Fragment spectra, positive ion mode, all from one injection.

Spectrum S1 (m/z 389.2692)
strong (>30%): 353.2475 [C24H33O2+ loss of 2 H2O] 371.2584 [C24H35O3+ loss of H2O] 335.2368 [C24H31O+ loss of 3 H2O]
medium (5-30%): 95.0855 [C7H11+] 354.2513 145.1012 [C11H13+] 307.2411 [C23H31+ loss of CH6O4] 147.1167 [C11H15+] 159.1167 [C12H15+] 81.0700 [C6H9+] 372.2616 107.0855 [C8H11+] 243.1380 [C16H19O2+ loss of C8H18O2] 197.1322 [C15H17+ loss of C9H20O4] 211.1481 [C16H19+ loss of C8H18O4] 325.2525 [C23H33O+ loss of CH2O2 + H2O] 121.1013 [C9H13+] 133.1010 [C10H13+] 119.0855 [C9H11+] 109.1012 [C8H13+] 225.1638 [C17H21+ loss of C7H16O4] 105.0700 [C8H9+]
Call: The ion is C24H37O4+. tR 216 s.

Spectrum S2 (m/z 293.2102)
strong (>30%): 275.2001 [C18H27O2+ loss of H2O] 107.0856 [C8H11+ loss of C10H18O3] 293.2108 [C18H29O3+ precursor] 81.0700 [C6H9+] 95.0856 [C7H11+ loss of C11H18O3] 133.1011 [C10H13+ loss of C8H16O3] 105.0698 [C8H9+ loss of C10H20O3] 69.0702 [C5H9+]
medium (5-30%): 93.0699 [C7H9+] 249.1465 67.0546 [C5H7+] 147.1170 [C11H15+ loss of C7H14O3] 119.0855 [C9H11+ loss of C9H18O3] 168.1021 151.1120 [C10H15O+ loss of C8H14O2] 83.0856 [C6H11+] 121.1012 [C9H13+ loss of C9H16O3] 109.1011 [C8H13+ loss of C10H16O3] 91.0542 [C7H7+] 276.2030 149.0960 [C10H13O+ loss of C8H16O2] 125.0962 [C8H13O+ loss of C10H16O2]
Call: The ion is C18H29O3+. Likely class: Fatty Acyls. tR 217 s.

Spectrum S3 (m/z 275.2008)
strong (>30%): 275.2001 [C18H27O2+ precursor] 133.1012 [C10H13+ loss of C8H14O2] 105.0699 [C8H9+ loss of C10H18O2] 119.0855 [C9H11+ loss of C9H16O2]
medium (5-30%): 147.1168 [C11H15+ loss of C7H12O2] 95.0855 [C7H11+ loss of C11H16O2] 81.0701 [C6H9+ loss of C12H18O2] 91.0543 [C7H7+ loss of C11H20O2] 121.1013 [C9H13+ loss of C9H14O2] 107.0855 [C8H11+ loss of C10H16O2] 145.1012 [C11H13+ loss of C7H14O2] 93.0699 [C7H9+ loss of C11H18O2] 67.0546 [C5H7+] 131.0856 [C10H11+ loss of C8H16O2] 159.1169 [C12H15+ loss of C6H12O2] 257.1896 [C18H25O+ loss of H2O] 79.0544 [C6H7+ loss of C12H20O2] 109.1012 [C8H13+ loss of C10H14O2] 69.0702 [C5H9+] 163.1118 [C11H15O+ loss of C7H12O] 149.0961 [C10H13O+ loss of C8H14O] 161.1325 [C12H17+ loss of C6H10O2]
Call: The ion is C18H27O2+. Likely class: Fatty Acyls. tR 219 s.

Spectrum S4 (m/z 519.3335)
strong (>30%): 187.1481 [C14H19+] 175.1481 [C13H19+] 173.1325 [C13H17+] 159.1169 [C12H15+] 483.3102 [C30H43O5+ loss of 2 H2O] 119.0855 [C9H11+] 95.0856 [C7H11+] 233.1536 [C15H21O2+] 145.1012 [C11H13+] 501.3206 [C30H45O6+ loss of H2O] 263.1632 [C16H23O3+] 121.1012 [C9H13+] 107.0856 [C8H11+] 133.1012 [C10H13+] 215.1433 [C15H19O+] 147.1168 [C11H15+] 157.1012 [C12H13+] 185.1323 [C14H17+] 221.1535 [C14H21O2+] 171.1171 [C13H15+] 105.0699 [C8H9+] 199.1481 [C15H19+]
Call: Ion formula probably C30H47O7+. tR 229 s.

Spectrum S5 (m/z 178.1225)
strong (>30%): 178.1227 [C11H16NO+ precursor] 119.0492 [C8H7O+ loss of C3H9N]
medium (5-30%): 58.0656 [C3H8N+ loss of C8H8O] 91.0543 [C7H7+ loss of C4H9NO]
weak (<5%): 120.0525 145.0283 59.0735 133.1013
Call: The ion is C11H16NO+. Likely class: Benzene and substituted derivatives. tR 234 s.
Possible structures for C11H16NO [M]+ (probability): (3-formylphenyl)methyl-trimethylazanium, C[N+](C)(C)Cc1cccc(C=O)c1, p=0.34; (2-formylphenyl)methyl-trimethylazanium, C[N+](C)(C)Cc1ccccc1C=O, p=0.27; trimethyl(phenacyl)azanium, C[N+](C)(C)CC(=O)c1ccccc1, p=0.16; (4-formylphenyl)methyl-trimethylazanium, C[N+](C)(C)Cc1ccc(C=O)cc1, p=0.04; not listed, p=0.19

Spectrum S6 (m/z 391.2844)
strong (>30%): 355.2634 [C24H35O2+ loss of 2 H2O] 159.1170 [C12H15+]
medium (5-30%): 356.2668 337.2524 [C24H33O+ loss of 3 H2O] 373.2740 [C24H37O3+ loss of H2O] 161.1326 [C12H17+] 147.1168 [C11H15+] 81.0701 [C6H9+] 145.1012 [C11H13+] 173.1325 [C13H17+] 135.1168 [C10H15+] 213.1637 [C16H21+ loss of C8H18O4] 133.1012 [C10H13+] 95.0856 [C7H11+] 109.1012 [C8H13+] 121.1012 [C9H13+] 107.0855 [C8H11+] 199.1479 [C15H19+ loss of C9H20O4] 119.0856 [C9H11+] 105.0699 [C8H9+] 319.2421 [C24H31+ loss of H8O4] 185.1324 [C14H17+]
Call: The ion is C24H39O4+. tR 237 s.

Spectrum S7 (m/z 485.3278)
strong (>30%): 95.0856 [C7H11+] 159.1169 [C12H15+] 173.1326 [C13H17+] 145.1013 [C11H13+] 119.0857 [C9H11+] 107.0856 [C8H11+] 133.1012 [C10H13+] 147.1169 [C11H15+] 121.1013 [C9H13+] 187.1481 [C14H19+] 175.1484 [C13H19+] 109.1012 [C8H13+] 149.1326 [C11H17+] 157.1013 [C12H13+] 161.1327 [C12H17+] 413.3047 81.0701 [C6H9+] 171.1168 [C13H15+] 201.1637 [C15H21+] 189.1638 [C14H21+] 131.0855 [C10H11+] 93.0700 [C7H9+]
Call: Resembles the [M+H-H2O]+ spectrum of Asiatic Acid (CC1CCC2(C(=O)O)CCC3(C)C(=CCC4C5(C)CC(O)C(O)C(C)(CO)C5CCC43C)C2C1C, m/z 471.3469); the precursor differs by +O -H2. 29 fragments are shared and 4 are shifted. That gives C30H45O5+. The formula is firmer than the structure. tR 241 s.

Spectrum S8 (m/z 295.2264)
strong (>30%): 277.2158 [C18H29O2+ loss of H2O] 81.0701 [C6H9+] 67.0546 [C5H7+] 95.0857 [C7H11+] 71.0859 [C5H11+] 151.1120 [C10H15O+ loss of C8H16O2] 93.0700 [C7H9+] 107.0857 [C8H11+ loss of C10H20O3] 109.1014 [C8H13+ loss of C10H18O3] 99.0805 [C6H11O+ loss of C12H20O2] 135.1168 [C10H15+ loss of C8H16O3] 121.1013 [C9H13+ loss of C9H18O3] 83.0857 [C6H11+] 97.1013 [C7H13+ loss of C11H18O3]
medium (5-30%): 295.2227 133.1011 [C10H13+ loss of C8H18O3] 79.0545 [C6H7+] 125.0961 [C8H13O+ loss of C10H18O2] 147.1171 [C11H15+ loss of C7H16O3] 111.0805 [C7H11O+ loss of C11H20O2] 69.0703 [C5H9+] 161.1323 [C12H17+ loss of C6H14O3]
Call: The ion is C18H31O3+. tR 244 s.

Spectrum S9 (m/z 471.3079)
strong (>30%): 431.2774 [C26H39O5+ loss of C3H4] 95.0855 [C7H11+] 173.1324 [C13H17+] 187.1481 [C14H19+] 107.0856 [C8H11+] 121.1012 [C9H13+] 119.0855 [C9H11+] 145.1012 [C11H13+] 133.1013 [C10H13+] 185.1325 [C14H17+] 159.1170 [C12H15+] 81.0700 [C6H9+] 147.1169 [C11H15+] 161.1328 [C12H17+] 175.1483 [C13H19+] 109.1012 [C8H13+] 140.0683 163.1481 [C12H19+] 93.0699 [C7H9+] 471.3100 [C29H43O5+ precursor] 105.0699 [C8H9+] 191.1432 [C13H19O+]
Call: Ion C29H43O5+, likely [M+H]+ of C29H42O5; structure open. tR 246 s.

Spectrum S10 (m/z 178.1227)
strong (>30%): 178.1226 [C11H16NO+ precursor] 119.0491 [C8H7O+ loss of C3H9N]
medium (5-30%): 58.0656 [C3H8N+ loss of C8H8O] 91.0542 [C7H7+ loss of C4H9NO]
weak (<5%): 120.0525 145.0282 59.0734 107.0856 57.0340
Call: The ion is C11H16NO+. Likely class: Benzene and substituted derivatives. tR 246 s.
Possible structures for C11H16NO [M]+ (probability): (3-formylphenyl)methyl-trimethylazanium, C[N+](C)(C)Cc1cccc(C=O)c1, p=0.34; (2-formylphenyl)methyl-trimethylazanium, C[N+](C)(C)Cc1ccccc1C=O, p=0.27; trimethyl(phenacyl)azanium, C[N+](C)(C)CC(=O)c1ccccc1, p=0.16; (4-formylphenyl)methyl-trimethylazanium, C[N+](C)(C)Cc1ccc(C=O)cc1, p=0.04; not listed, p=0.19

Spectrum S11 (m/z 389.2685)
strong (>30%): 353.2476 [C24H33O2+ loss of 2 H2O] 335.2366 [C24H31O+ loss of 3 H2O] 371.2582 [C24H35O3+ loss of H2O] 147.1169 [C11H15+]
medium (5-30%): 159.1169 [C12H15+] 354.2509 95.0855 [C7H11+] 145.1012 [C11H13+] 107.0855 [C8H11+] 135.1167 [C10H15+] 81.0700 [C6H9+] 121.1011 [C9H13+] 389.2696 [C24H37O4+ precursor] 161.1324 [C12H17+] 133.1012 [C10H13+] 336.2398 109.1011 [C8H13+] 97.0647 [C6H9O+] 189.1272 [C13H17O+] 119.0854 [C9H11+] 157.1013 [C12H13+] 93.0699 [C7H9+]
Call: The ion is C24H37O4+. Likely class: Steroids and steroid derivatives. tR 252 s.

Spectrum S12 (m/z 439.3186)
strong (>30%): 149.0962 [C10H13O+] 95.0855 [C7H11+] 173.1326 [C13H17+] 159.1168 [C12H15+] 187.1479 [C14H19+] 119.0855 [C9H11+] 145.1011 [C11H13+] 121.1011 [C9H13+] 107.0855 [C8H11+]
medium (5-30%): 147.1168 [C11H15+] 161.1326 [C12H17+] 175.1483 [C13H19+] 109.1012 [C8H13+] 189.1274 [C13H17O+] 133.1011 [C10H13+] 201.1638 81.0699 [C6H9+] 189.1640 [C14H21+] 185.1324 105.0699 [C8H9+] 335.1887 149.1324 [C11H17+]
Call: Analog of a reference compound (COC(=O)C1(C)CCC2(C)CCC3(C)C(=C2C1)CC(=O)C1C2(C)CCC(=O)C(C)(C)C2CCC13C); mass difference -44.0262, -C2H4O. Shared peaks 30, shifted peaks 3. Ion C29H43O3+, neutral C29H42O3. The formula is firmer than the structure. tR 255 s.

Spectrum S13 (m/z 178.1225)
strong (>30%): 178.1227 [C11H16NO+ precursor] 119.0492 [C8H7O+ loss of C3H9N]
medium (5-30%): 58.0656 [C3H8N+ loss of C8H8O] 91.0543 [C7H7+ loss of C4H9NO]
weak (<5%): 120.0524 145.0285 59.0733 95.0857
Call: The ion is C11H16NO+. Likely class: Benzene and substituted derivatives. tR 257 s.
Possible structures for C11H16NO [M]+ (probability): (3-formylphenyl)methyl-trimethylazanium, C[N+](C)(C)Cc1cccc(C=O)c1, p=0.34; (2-formylphenyl)methyl-trimethylazanium, C[N+](C)(C)Cc1ccccc1C=O, p=0.27; trimethyl(phenacyl)azanium, C[N+](C)(C)CC(=O)c1ccccc1, p=0.16; (4-formylphenyl)methyl-trimethylazanium, C[N+](C)(C)Cc1ccc(C=O)cc1, p=0.04; not listed, p=0.19

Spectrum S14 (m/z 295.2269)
strong (>30%): 277.2159 [C18H29O2+ loss of H2O] 81.0701 [C6H9+] 67.0546 [C5H7+] 95.0855 [C7H11+] 71.0859 [C5H11+] 99.0804 [C6H11O+ loss of C12H20O2] 107.0855 [C8H11+ loss of C10H20O3] 93.0699 [C7H9+] 109.1013 [C8H13+ loss of C10H18O3] 121.1010 [C9H13+ loss of C9H18O3] 97.1013 [C7H13+ loss of C11H18O3] 125.0961 [C8H13O+ loss of C10H18O2]
medium (5-30%): 151.1118 [C10H15O+ loss of C8H16O2] 147.1171 [C11H15+ loss of C7H16O3] 135.1169 [C10H15+ loss of C8H16O3] 69.0702 [C5H9+] 83.0857 [C6H11+] 79.0545 [C6H7+] 133.1012 [C10H13+ loss of C8H18O3] 278.2183 57.0704 [C4H9+] 85.0649 [C5H9O+]
Call: The ion is C18H31O3+. tR 258 s.

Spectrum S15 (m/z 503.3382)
strong (>30%): 187.1481 [C14H19+] 173.1325 [C13H17+] 201.1636 [C15H21+] 233.1536 247.1690 [C16H23O2+] 175.1481 [C13H19+] 159.1169 [C12H15+] 161.1325 [C12H17+] 145.1011 [C11H13+] 95.0855 [C7H11+] 421.3105 [C29H41O2+ loss of CH6O4] 119.0855 [C9H11+] 219.1380 [C14H19O2+] 147.1168 [C11H15+] 199.1480 [C15H19+] 439.3214 [C29H43O3+ loss of CH2O2 + H2O] 107.0855 [C8H11+] 185.1325 [C14H17+] 121.1011 [C9H13+] 109.1012 [C8H13+] 221.1537 [C14H21O2+] 133.1011 [C10H13+]
Call: [M+H]+ of C30H46O6. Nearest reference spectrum ilexgeninA, CC1CCC2(C(=O)O)CCC3(C)C(=CCC4C5(C)CCC(O)C(C)(C(=O)O)C5CCC43C)C2C1(C)O; the fit is partial, so an isomer is as likely. tR 259 s.

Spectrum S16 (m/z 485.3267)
strong (>30%): 187.1481 [C14H19+] 173.1325 [C13H17+] 233.1535 [C15H21O2+] 145.1011 [C11H13+] 119.0856 [C9H11+] 201.1637 [C15H21+] 95.0856 [C7H11+] 159.1169 [C12H15+] 161.1325 [C12H17+] 175.1481 [C13H19+] 247.1692 421.3099 [C29H41O2+ loss of CH2O2 + H2O] 107.0855 [C8H11+] 147.1168 [C11H15+] 199.1481 [C15H19+] 219.1383 [C14H19O2+] 185.1326 [C14H17+] 121.1011 [C9H13+] 133.1011 [C10H13+]
medium (5-30%): 189.1638 [C14H21+] 109.1012 [C8H13+] 81.0701 [C6H9+]
Call: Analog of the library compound (C=C(C)C1CCC2(C(=O)O)CCC3(C)C(CCC4C5(C)CCC(=O)C(C)(C)C5C(O)CC43C)C12); mass difference +13.9793, +O -H2. (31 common, 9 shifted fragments) Formula C30H44O5, [M+H]+. Reads as CH2 oxidized to a carbonyl. The formula is firmer than the structure. tR 259 s.

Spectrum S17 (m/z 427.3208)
strong (>30%): 355.2632 [C24H35O2+ loss of C4H8O] 95.0855 [C7H11+] 161.1324 [C12H17+] 175.1483 [C13H19+] 427.3193 [C28H43O3+ precursor] 173.1326 [C13H17+] 121.1012 [C9H13+] 107.0855 [C8H11+] 119.0855 [C9H11+] 133.1011 [C10H13+] 109.1011 [C8H13+] 189.1637 [C14H21+] 81.0700 [C6H9+] 159.1169 [C12H15+] 163.1481 [C12H19+] 149.1325 [C11H17+] 147.1169 [C11H15+] 409.3102 [C28H41O2+ loss of H2O] 356.2665 135.1167 [C10H15+] 187.1482 [C14H19+] 93.0700 [C7H9+]
Call: The ion is C28H43O3+. tR 263 s.

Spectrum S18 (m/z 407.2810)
strong (>30%): 353.2474 [C24H33O2+ loss of 3 H2O] 119.0855 [C9H11+] 335.2363 [C24H31O+ loss of H8O4] 95.0856 [C7H11+] 371.2579 [C24H35O3+ loss of 2 H2O] 159.1170 [C12H15+] 354.2507 81.0700 [C6H9+] 93.0699 [C7H9+]
medium (5-30%): 107.0856 [C8H11+] 145.1012 [C11H13+] 343.2627 [C23H35O2+ loss of CH2O2 + H2O] 105.0699 [C8H9+] 121.1011 [C9H13+] 133.1013 [C10H13+] 109.1011 [C8H13+] 173.1328 [C13H17+] 407.2831 [C24H39O5+ precursor] 147.1166 [C11H15+] 389.2722 135.1168 [C10H15+] 161.1326 [C12H17+]
Call: Ion C24H39O5+, likely [M+H]+ of C24H38O5; structure open. Likely class: Steroids and steroid derivatives. tR 263 s.
Possible structures for C24H38O5 [M+H]+ (probability): CC(CCC(=O)O)C1CCC2C3C(=O)C(O)C4CC(O)CCC4(C)C3CCC12C, p=0.14; 3alpha,12beta-Dihydroxy-11-oxo-5beta-cholan-24-oic Acid, CC(CCC(=O)O)C1CCC2C3CCC4CC(O)CCC4(C)C3C(=O)C(O)C12C, p=0.06; 7-Ketodeoxycholic acid, CC(CCC(=O)O)C1CCC2C3C(=O)CC4CC(O)CCC4(C)C3CC(O)C12C, p=0.04; CC(CCC(=O)O)C1CCC2C3CCC4CC(O)CCC4(C)C3CC(=O)OC12C, p=0.04; not listed, p=0.72

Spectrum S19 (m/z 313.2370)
strong (>30%): 277.2155 [C18H29O2+ loss of 2 H2O] 121.1011 [C9H13+ loss of C9H20O4] 81.0700 [C6H9+] 109.1011 [C8H13+] 95.0855 [C7H11+] 93.0699 [C7H9+] 67.0546 [C5H7+] 295.2258 [C18H31O3+ loss of H2O] 135.1168 [C10H15+ loss of C8H18O4] 107.0855 [C8H11+] 125.0963 [C8H13O+ loss of C10H20O3] 139.1118 [C9H15O+ loss of C9H18O3] 97.1011 [C7H13+] 83.0856 [C6H11+] 69.0703 [C5H9+]
medium (5-30%): 79.0544 [C6H7+] 133.1011 [C10H13+ loss of C8H20O4] 137.0961 [C9H13O+ loss of C9H20O3] 119.0854 [C9H11+ loss of C9H22O4] 149.1323 [C11H17+ loss of C7H16O4] 55.0547 [C4H7+] 91.0542 [C7H7+]
Call: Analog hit: FA 18:2;O3 | [M+H-H2O]+ | delta +2.0157 | +H2. 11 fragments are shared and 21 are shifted. That gives C18H33O4+. Suggests two more hydrogens (a reduced form). Treat the relationship as a lead only. tR 267 s.

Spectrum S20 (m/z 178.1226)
strong (>30%): 178.1226 [C11H16NO+ precursor] 119.0491 [C8H7O+ loss of C3H9N]
medium (5-30%): 58.0656 [C3H8N+ loss of C8H8O] 91.0542 [C7H7+ loss of C4H9NO]
weak (<5%): 120.0525 57.0340 [C3H5O+ loss of C8H11N] 59.0734 151.0754
Call: The ion is C11H16NO+. Likely class: Benzene and substituted derivatives. tR 268 s.
Possible structures for C11H16NO [M]+ (probability): (3-formylphenyl)methyl-trimethylazanium, C[N+](C)(C)Cc1cccc(C=O)c1, p=0.34; (2-formylphenyl)methyl-trimethylazanium, C[N+](C)(C)Cc1ccccc1C=O, p=0.27; trimethyl(phenacyl)azanium, C[N+](C)(C)CC(=O)c1ccccc1, p=0.16; (4-formylphenyl)methyl-trimethylazanium, C[N+](C)(C)Cc1ccc(C=O)cc1, p=0.04; not listed, p=0.19

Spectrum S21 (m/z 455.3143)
strong (>30%): 159.1168 [C12H15+] 95.0855 [C7H11+] 455.3136 [C29H43O4+ precursor] 121.1011 [C9H13+] 85.0285 [C4H5O2+] 163.1481 [C12H19+] 187.1481 [C14H19+] 175.1480 [C13H19+] 107.0855 [C8H11+] 173.1325 [C13H17+] 81.0701 [C6H9+] 185.1324 [C14H17+] 119.0855 [C9H11+] 161.1325 [C12H17+] 135.1168 [C10H15+] 437.3037 [C29H41O3+ loss of H2O] 109.1012 [C8H13+] 133.1012 [C10H13+] 149.0961 [C10H13O+] 145.1011 [C11H13+] 147.1168 [C11H15+] 93.0699 [C7H9+]
Call: The ion is C29H43O4+. tR 269 s.

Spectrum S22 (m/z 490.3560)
strong (>30%): 149.0960 [C10H13O+] 95.0855 [C7H11+] 173.1326 [C13H17+] 161.1324 [C12H17+] 119.0856 [C9H11+] 187.1486 [C14H19+] 159.1169 [C12H15+] 175.1482 [C13H19+] 107.0856 [C8H11+] 145.1013 [C11H13+] 121.1009 [C9H13+] 109.1014 [C8H13+] 189.1638 [C14H21+] 81.0700 [C6H9+] 147.1169 [C11H15+] 149.1326 [C11H17+] 473.3253 [C29H45O5+ loss of NH3] 185.1327 [C14H17+] 135.1169 [C10H15+] 133.1011 [C10H13+] 163.1479 [C12H19+] 233.1529 [C15H21O2+]
Call: Ion C29H48NO5+, likely [M+NH4]+ of C29H44O5; structure open. tR 272 s.

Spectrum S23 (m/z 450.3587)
strong (>30%): 415.3203 [C27H43O3+ loss of H2O + NH3] 397.3099 [C27H41O2+ loss of 2 H2O + NH3] 140.0680 416.3234
medium (5-30%): 159.1166 [C12H15+] 107.0856 [C8H11+] 398.3127 145.1011 [C11H13+] 147.1169 [C11H15+] 109.1013 [C8H13+] 81.0701 [C6H9+] 95.0856 [C7H11+] 161.1326 [C12H17+] 119.0857 [C9H11+] 121.1012 [C9H13+] 135.1166 [C10H15+] 133.1010 [C10H13+] 289.2168 [C19H29O2+ loss of C8H19NO2] 199.1480 [C15H19+] 105.0699 [C8H9+] 213.1632 [C16H21+] 97.1012 [C7H13+]
Call: Ion C27H48NO4+, likely [M+NH4]+ of C27H44O4; structure open. Likely class: Steroids and steroid derivatives. tR 272 s.
Possible structures for C27H44O4 [M+NH4]+ (probability): Calcitetrol, C=C1C(=CC=C2CCCC3(C)C2CCC3C(C)CCC(O)C(C)(C)O)CC(O)CC1O, p=0.25; 3alpha,7beta-dihydroxy-5beta-cholest-24-en-26-oic acid, CC(=CCCC(C)C1CCC2C3C(O)CC4CC(O)CCC4(C)C3CCC12C)C(=O)O, p=0.05; C=C1CCC(O)CC1=CC=C1CCCC2(C)C1CCC2C(C)CCC(O)C(C)(O)CO, p=0.03; CC(CCCC(C)C1CCC2C3CCC4CC(=O)CCC4(C)C3CC(O)C12C)C(=O)O (in silico), p=0.03; not listed, p=0.64

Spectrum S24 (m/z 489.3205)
strong (>30%): 95.0855 [C7H11+] 107.0854 [C8H11+] 187.1480 [C14H19+] 173.1325 [C13H17+] 159.1169 [C12H15+] 119.0854 [C9H11+] 161.1324 [C12H17+] 233.1532 [C15H21O2+] 109.1013 [C8H13+] 175.1480 [C13H19+] 81.0700 [C6H9+] 121.1010 [C9H13+] 149.0959 [C10H13O+] 147.1167 [C11H15+] 145.1012 [C11H13+] 189.1636 [C14H21+] 133.1010 [C10H13+] 135.1167 [C10H15+] 185.1323 [C14H17+] 93.0700 [C7H9+] 407.2937 [C28H39O2+ loss of CH6O4] 201.1642 [C15H21+]
Call: Ion C29H45O6+, likely [M+H]+ of C29H44O6; structure open. tR 273 s.
Possible structures for C29H44O6 [M+H]+ (probability): CC1(C)CCC2(C(=O)O)CCC3=C(CCC4C3(C)CCC3C4(C)CC(O)C(O)C3(C)C(=O)O)C2C1, p=0.16; not listed, p=0.84

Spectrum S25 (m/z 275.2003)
strong (>30%): 275.2002 [C18H27O2+ precursor] 133.1010 [C10H13+ loss of C8H14O2]
medium (5-30%): 119.0856 [C9H11+ loss of C9H16O2] 233.1299 105.0699 [C8H9+ loss of C10H18O2] 224.1244 147.1168 [C11H15+ loss of C7H12O2] 215.1194 159.1169 [C12H15+ loss of C6H12O2] 95.0855 [C7H11+ loss of C11H16O2] 228.0480 145.1012 [C11H13+ loss of C7H14O2] 91.0542 [C7H7+ loss of C11H20O2] 257.1899 [C18H25O+ loss of H2O] 149.0961 [C10H13O+ loss of C8H14O] 81.0701 [C6H9+ loss of C12H18O2] 161.1324 [C12H17+ loss of C6H10O2] 93.0700 [C7H9+ loss of C11H18O2] 107.0854 [C8H11+ loss of C10H16O2] 109.1012 [C8H13+ loss of C10H14O2] 131.0855 [C10H11+ loss of C8H16O2] 121.1011 [C9H13+ loss of C9H14O2]
Call: The ion is C18H27O2+. tR 277 s.

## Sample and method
Source: Mus musculus
Acquired on: Q Exactive
Preparation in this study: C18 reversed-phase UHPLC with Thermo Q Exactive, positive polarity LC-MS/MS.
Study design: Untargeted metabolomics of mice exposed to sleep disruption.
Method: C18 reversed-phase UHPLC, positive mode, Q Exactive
Treatment: sleep disruption (group not specified)
Strain: C57BL/6N
Data set: ONR MouseStudy
Repository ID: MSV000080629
